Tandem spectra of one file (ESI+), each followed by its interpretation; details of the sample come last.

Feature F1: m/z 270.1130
109.101 8
123.081 4 C8H11O+ loss of C8H5NO2
133.065 4 C9H9O+ loss of C7H7NO2
165.070 6 C13H9+ loss of C3H7NO3
180.081 5 C13H10N+ loss of C3H6O3
182.097 100 C13H12N+ loss of C3H4O3
183.100 12
210.092 45 C14H12NO+ loss of C2H4O2
211.095 5
242.118 88 C15H16NO2+ loss of CO
243.122 13
Interpretation: Likely formula C16H15NO3 ([M+H]+, ion C16H16NO3+). Confidence 0.94. RT 3.6 min.

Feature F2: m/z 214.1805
67.055 19 C5H7+ loss of C7H17NO2
69.070 28 C5H9+ loss of C7H15NO2
73.040 40
81.070 60 C6H9+ loss of C6H15NO2
83.086 21 C6H11+ loss of C6H13NO2
85.065 20 C5H9O+ loss of C7H15NO
95.086 100 C7H11+ loss of C5H13NO2
97.065 36 C6H9O+ loss of C6H15NO
109.101 24 C8H13+ loss of C4H11NO2
119.086 18 C9H11+ loss of C3H13NO2
121.065 65
121.102 16 C9H13+ loss of C3H11NO2
161.133 60 C12H17+ loss of 2 H2O + NH3
179.144 35 C12H19O+ loss of H2O + NH3
Interpretation: The ion is C12H24NO2+. Confidence 0.99. RT 3.6 min.

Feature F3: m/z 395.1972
70.066 52 C4H8N+
87.092 18 C4H11N2+
97.101 7 C7H13+
125.096 11 C8H13O+
131.049 11 C9H7O+
145.029 26 C9H5O2+
177.055 100 C10H9O3+
178.058 10
189.112 15 C9H17O4+
202.123 13 C13H16NO+ loss of C10H11NO3
219.150 31 C13H19N2O+ loss of C10H8O3
277.217 9
359.270 11
377.280 16
Interpretation: Likely formula C23H26N2O4 ([M+H]+, ion C23H27N2O4+). Likely class: Cinnamic acids and derivatives. Confidence 0.96. RT 3.7 min.
Structure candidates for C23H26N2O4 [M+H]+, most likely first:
- COc1cc(C=CC(=O)NCCCCNC(=O)C=Cc2ccccc2)ccc1O (in silico): 0.11
- COc1cc(C=CC(=O)N(CCCCN)C(=O)C=Cc2ccccc2)ccc1O (in silico): 0.06
- other: 0.83

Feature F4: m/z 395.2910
67.055 12 C5H7+
70.066 100 C4H8N+
81.070 9 C6H9+
87.092 43 C4H11N2+
88.076 15 C4H10NO+
177.055 7 C10H9O3+
189.112 7 C9H17O4+
245.191 9 C17H25O+ loss of C5H14N2O3
330.243 15 C21H32NO2+ loss of CH7NO2
359.270 28 C22H35N2O2+ loss of 2 H2O
360.274 7
377.280 35 C22H37N2O3+ loss of H2O
378.284 9
395.291 13 C22H39N2O4+ precursor
Interpretation: Likely formula C22H38N2O4 ([M+H]+, ion C22H39N2O4+). Confidence 0.83. RT 3.7 min.

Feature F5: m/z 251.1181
59.050 4 C3H7O+ loss of C13H8N2
108.045 100 C6H6NO+ loss of C10H9N
109.048 7
134.060 20 C8H8NO+ loss of C8H7N
223.124 8 C15H15N2+ loss of CO
251.118 15 C16H15N2O+ precursor
Interpretation: Likely formula C16H14N2O ([M+H]+, ion C16H15N2O+). Confidence 0.94. RT 3.7 min.
Structure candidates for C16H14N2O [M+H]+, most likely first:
- O=Cc1ccc2n1CCc1c([nH]c3ccccc13)C2: 0.16
- O=Cc1ccc2n1C(c1c[nH]c3ccccc13)CC2 (in silico): 0.05
- other: 0.79

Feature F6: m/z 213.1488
67.055 45 C5H7+ loss of C7H14O3
69.070 23 C5H9+ loss of C7H12O3
73.040 45
79.055 21 C6H7+ loss of C6H14O3
81.070 100 C6H9+ loss of C6H12O3
83.086 28 C6H11+ loss of C6H10O3
91.054 17 C7H7+ loss of C5H14O3
93.070 49 C7H9+ loss of C5H12O3
95.086 53 C7H11+ loss of C5H10O3
107.086 31 C8H11+ loss of C4H10O3
133.101 25 C10H13+ loss of C2H8O3
135.117 21 C10H15+ loss of C2H6O3
149.133 39 C11H17+ loss of CH2O2 + H2O
170.191 19
Interpretation: The ion is C12H21O3+. Confidence 1.00. RT 3.7 min.

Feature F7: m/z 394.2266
67.055 81 C5H7+
69.070 36 C5H9+
81.070 100 C6H9+
93.070 45 C7H9+
95.086 79 C7H11+
107.086 33 C8H11+
109.101 86 C8H13+
119.086 30 C9H11+
121.101 41 C9H13+
155.107 37 C9H15O2+
173.118 38 C9H17O3+
277.217 78
279.232 48
359.189 69 C18H31O5S+ loss of H2O + NH3
Interpretation: Likely formula C18H32O6S ([M+NH4]+, ion C18H36NO6S+). Confidence 0.91. RT 3.8 min.

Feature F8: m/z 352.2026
144.081 9 C10H10N+
147.044 100 C9H7O2+
148.048 10
307.144 15 C19H19N2O2+ loss of C2H7N
Interpretation: Ion formula probably C21H26N3O2+. Confidence 0.73. RT 3.8 min.

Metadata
Source: Mus musculus
Instrument: Q Exactive
Material: feces
Method: C18 positive mode DDA Q Exactive
Title: Maternal Infant Mouse Antibiotics
Repository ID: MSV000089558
